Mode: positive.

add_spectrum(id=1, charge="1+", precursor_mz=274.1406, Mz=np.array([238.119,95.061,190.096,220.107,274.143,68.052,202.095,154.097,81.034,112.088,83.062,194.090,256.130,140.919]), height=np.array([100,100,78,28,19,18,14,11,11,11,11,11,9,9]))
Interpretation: Ion C11H20N3O5+, likely [M+H]+ of C11H19N3O5; structure open. Estimated probability 0.97. RT 1.2 min.
Assigned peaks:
- 81.034 C5H5O+
- 95.061 C5H7N2+
- 154.097 C7H12N3O+
- 220.107 C11H14N3O2+ (3 H2O lost)
- 238.119 C11H16N3O3+ (2 H2O lost)
- 256.130 C11H18N3O4+ (H2O lost)
- 274.143 C11H20N3O5+ (precursor)
Possible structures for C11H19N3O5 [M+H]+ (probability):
- O=CC(NCCc1c[nH]cn1)C(O)C(O)C(O)CO (in silico) (0.08)
- O=C(CNCCc1cnc[nH]1)C(O)C(O)C(O)CO (in silico) (0.05)
- not listed (0.87)

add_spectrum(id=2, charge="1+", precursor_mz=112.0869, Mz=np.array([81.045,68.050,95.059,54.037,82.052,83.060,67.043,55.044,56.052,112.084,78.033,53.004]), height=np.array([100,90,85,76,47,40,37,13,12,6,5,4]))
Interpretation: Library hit: Histamine; C5H9N3; [M+H]+; NCCc1c[nH]cn1. Class: Organic nitrogen compounds / Organonitrogen compounds. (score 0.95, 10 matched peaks). RT 1.2 min.
Assigned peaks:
- 68.050 C4H6N+ (CH4N2 lost)
- 81.045 C4H5N2+ (CH5N lost)
- 83.060 C4H7N2+ (CH3N lost)

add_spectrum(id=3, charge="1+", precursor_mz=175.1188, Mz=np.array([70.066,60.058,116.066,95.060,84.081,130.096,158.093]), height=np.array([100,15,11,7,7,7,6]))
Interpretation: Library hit: Arginine; C6H14N4O2; [M+H]+; C(N)(CCCNC(=N)N)C(=O)O. Compound class: Organic acids and derivatives > Carboxylic acids and derivatives. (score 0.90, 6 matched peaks). RT 1.3 min.
Assigned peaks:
- 70.066 C4H8N+
- 158.093 C6H12N3O2+ (NH3 lost)

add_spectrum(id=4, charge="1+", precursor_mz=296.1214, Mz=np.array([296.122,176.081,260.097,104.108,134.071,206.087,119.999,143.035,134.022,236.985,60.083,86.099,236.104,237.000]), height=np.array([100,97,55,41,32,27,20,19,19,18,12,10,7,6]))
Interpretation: Ion C11H19N3NaO5+, likely [M+Na]+ of C11H19N3O5; structure open. Another ion of the same compound would help confirm this. Estimated probability 0.92. RT 1.3 min.
Assigned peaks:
- 104.108 C5H14NO+
- 134.022 C5H5NNaO2+
- 134.071 C7H8N3+
- 143.035 C6H7O4+
- 236.104 C11H14N3O3+ (H5NaO2 lost)
- 296.122 C11H19N3NaO5+ (precursor)

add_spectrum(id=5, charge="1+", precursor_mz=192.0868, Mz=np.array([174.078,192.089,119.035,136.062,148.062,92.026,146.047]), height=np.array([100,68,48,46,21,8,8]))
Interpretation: Ion C8H10N5O+, likely [M+H]+ of C8H9N5O; structure open. Likely class: Imidazopyrimidines. Estimated probability 0.97. RT 1.3 min.
Assigned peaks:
- 119.035 C5H3N4+ (C3H7NO lost)
- 136.062 C5H6N5+ (C3H4O lost)
- 146.047 C6H4N5+ (C2H6O lost)
- 148.062 C6H6N5+ (C2H4O lost)
- 174.078 C8H8N5+ (H2O lost)
- 192.089 C8H10N5O+ (precursor)

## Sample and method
Source given for the study: vinegar
MS platform: Agilent 5977B,  TripleTOF5600
Run details: material: commercial vinegar
Project: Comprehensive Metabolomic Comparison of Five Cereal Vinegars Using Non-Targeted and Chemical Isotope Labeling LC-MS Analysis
